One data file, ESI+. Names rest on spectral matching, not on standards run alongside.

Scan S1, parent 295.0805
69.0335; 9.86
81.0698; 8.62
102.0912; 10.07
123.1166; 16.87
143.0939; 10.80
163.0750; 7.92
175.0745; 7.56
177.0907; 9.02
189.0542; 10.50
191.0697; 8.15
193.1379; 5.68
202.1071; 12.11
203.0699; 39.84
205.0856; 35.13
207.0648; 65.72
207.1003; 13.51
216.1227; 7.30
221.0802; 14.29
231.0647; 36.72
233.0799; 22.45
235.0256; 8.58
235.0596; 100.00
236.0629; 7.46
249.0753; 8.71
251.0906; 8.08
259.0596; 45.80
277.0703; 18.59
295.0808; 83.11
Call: Main product ions: 259.0596 C14H11O5+, 235.0596 C12H11O5+, 207.0648 C11H11O4+, 203.0699 C12H11O3+. The ion is C14H15O7+. (p = 0.99). RT 3.3 min.

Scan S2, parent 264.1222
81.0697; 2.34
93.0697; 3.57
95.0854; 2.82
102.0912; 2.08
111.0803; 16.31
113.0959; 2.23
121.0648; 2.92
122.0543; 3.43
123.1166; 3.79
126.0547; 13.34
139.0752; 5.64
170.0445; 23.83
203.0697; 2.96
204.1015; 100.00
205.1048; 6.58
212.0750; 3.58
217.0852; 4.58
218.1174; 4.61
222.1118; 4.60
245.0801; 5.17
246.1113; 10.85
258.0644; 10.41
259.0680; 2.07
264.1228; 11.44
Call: Fragment formulas: 204.1015 C12H14NO2+, 170.0445 C7H8NO4+, 111.0803 C7H11O+. Ion C14H18NO4+, likely [M+H]+ of C14H17NO4; structure open. (p = 0.86). RT 3.3 min.

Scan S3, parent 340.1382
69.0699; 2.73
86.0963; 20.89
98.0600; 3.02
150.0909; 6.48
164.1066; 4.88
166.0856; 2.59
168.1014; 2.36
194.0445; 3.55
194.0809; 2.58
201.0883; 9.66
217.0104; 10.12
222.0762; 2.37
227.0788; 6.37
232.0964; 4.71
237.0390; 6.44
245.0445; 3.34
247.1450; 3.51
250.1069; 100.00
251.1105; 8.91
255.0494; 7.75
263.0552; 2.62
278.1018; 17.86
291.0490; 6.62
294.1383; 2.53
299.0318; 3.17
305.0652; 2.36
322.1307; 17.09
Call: Peaks explained: 278.1018 C14H16NO5+, 255.0494 C11H11O7+, 250.1069 C13H16NO4+, 86.0963 C5H12N+. Ion C16H22NO7+, likely [M+H]+ of C16H21NO7; structure open. (p = 0.73). RT 3.3 min.

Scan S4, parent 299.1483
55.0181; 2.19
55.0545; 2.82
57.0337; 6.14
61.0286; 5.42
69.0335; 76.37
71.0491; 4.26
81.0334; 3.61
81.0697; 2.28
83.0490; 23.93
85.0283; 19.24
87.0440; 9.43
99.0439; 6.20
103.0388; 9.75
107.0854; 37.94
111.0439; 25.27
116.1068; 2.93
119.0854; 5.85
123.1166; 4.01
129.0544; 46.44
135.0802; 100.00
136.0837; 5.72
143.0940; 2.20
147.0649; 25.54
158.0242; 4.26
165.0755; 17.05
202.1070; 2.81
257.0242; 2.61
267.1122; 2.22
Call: Peaks explained: 135.0802 C9H11O+, 129.0544 C6H9O3+, 69.0335 C4H5O+. Ion C15H23O6+, likely [M+H]+ of C15H22O6; structure open. (p = 0.98). RT 3.3 min.
Possible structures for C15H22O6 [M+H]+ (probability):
- Cc1ccc(C2OCC(O)C(C(O)C(O)CO)O2)cc1C (14%)
- Cc1ccc(C2OC(CO)C(O)C(C(O)CO)O2)cc1C (11%)
- Cc1ccc(C2OCC(O)C(C(O)C(O)CO)O2)c(C)c1 (5%)
- something else (70%)

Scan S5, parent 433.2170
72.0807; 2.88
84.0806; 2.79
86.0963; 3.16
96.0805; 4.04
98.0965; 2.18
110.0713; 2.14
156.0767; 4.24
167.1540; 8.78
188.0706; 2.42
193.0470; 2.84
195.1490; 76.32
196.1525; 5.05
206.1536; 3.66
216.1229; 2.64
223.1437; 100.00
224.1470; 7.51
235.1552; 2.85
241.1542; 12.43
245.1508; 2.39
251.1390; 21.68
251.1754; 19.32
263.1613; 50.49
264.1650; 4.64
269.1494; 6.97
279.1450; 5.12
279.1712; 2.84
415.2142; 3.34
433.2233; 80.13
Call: Unknown. RT 3.3 min.

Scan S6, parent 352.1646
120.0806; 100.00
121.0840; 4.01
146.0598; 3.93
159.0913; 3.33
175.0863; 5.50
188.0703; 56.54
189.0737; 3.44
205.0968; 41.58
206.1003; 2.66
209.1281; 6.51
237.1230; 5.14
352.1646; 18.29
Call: Fragment formulas: 205.0968 C11H13N2O2+, 188.0703 C11H10NO2+, 120.0806 C8H10N+. Neutral formula C20H21N3O3 ([M+H]+); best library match H-phe-trp-oh, SMILES NC(Cc1ccccc1)C(=O)NC(Cc1c[nH]c2ccccc12)C(=O)O. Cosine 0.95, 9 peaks. RT 3.3 min.

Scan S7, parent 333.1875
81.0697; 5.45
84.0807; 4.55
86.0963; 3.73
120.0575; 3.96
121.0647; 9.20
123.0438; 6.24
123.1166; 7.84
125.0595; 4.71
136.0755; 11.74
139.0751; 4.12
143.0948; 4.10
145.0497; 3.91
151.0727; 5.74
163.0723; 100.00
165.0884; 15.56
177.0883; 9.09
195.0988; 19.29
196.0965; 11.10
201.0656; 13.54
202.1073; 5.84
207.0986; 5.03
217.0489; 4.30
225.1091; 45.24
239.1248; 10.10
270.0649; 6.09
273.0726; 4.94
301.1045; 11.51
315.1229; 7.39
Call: Main product ions: 165.0884 C6H9N6+, 163.0723 C6H7N6+. Ion C12H25N6O5+, likely [M+H]+ of C12H24N6O5; structure open. (p = 0.91). RT 3.3 min.
Possible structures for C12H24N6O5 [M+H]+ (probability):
- COCN(COC)c1nc(NCO)nc(N(COC)COC)n1 (47%)
- COCNc1nc(N(CO)COC)nc(N(COC)COC)n1 (30%)
- something else (23%)

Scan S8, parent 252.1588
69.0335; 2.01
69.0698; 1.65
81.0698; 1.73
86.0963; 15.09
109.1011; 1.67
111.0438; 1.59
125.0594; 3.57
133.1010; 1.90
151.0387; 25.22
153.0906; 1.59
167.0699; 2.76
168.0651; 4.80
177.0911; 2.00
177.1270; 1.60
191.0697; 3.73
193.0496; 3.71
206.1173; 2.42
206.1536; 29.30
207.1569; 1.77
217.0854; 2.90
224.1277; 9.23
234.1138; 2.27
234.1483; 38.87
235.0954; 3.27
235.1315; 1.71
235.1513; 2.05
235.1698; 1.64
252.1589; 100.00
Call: Fragment formulas: 234.1483 C14H20NO2+, 224.1277 C12H18NO3+, 206.1536 C13H20NO+, 168.0651 C8H10NO3+, 151.0387 C8H7O3+, 86.0963 C5H12N+. Best ion formula, uncertain: C14H22NO3+. (p = 0.81). RT 3.3 min.

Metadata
Source: Alternaria
Mass spectrometer: Q Exactive
Preparation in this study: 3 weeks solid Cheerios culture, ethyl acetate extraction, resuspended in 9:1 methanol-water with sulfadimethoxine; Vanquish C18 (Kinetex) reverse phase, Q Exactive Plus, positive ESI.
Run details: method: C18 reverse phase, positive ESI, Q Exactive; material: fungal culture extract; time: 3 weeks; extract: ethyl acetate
Project: Chemical and Genetic Fungal Diversity
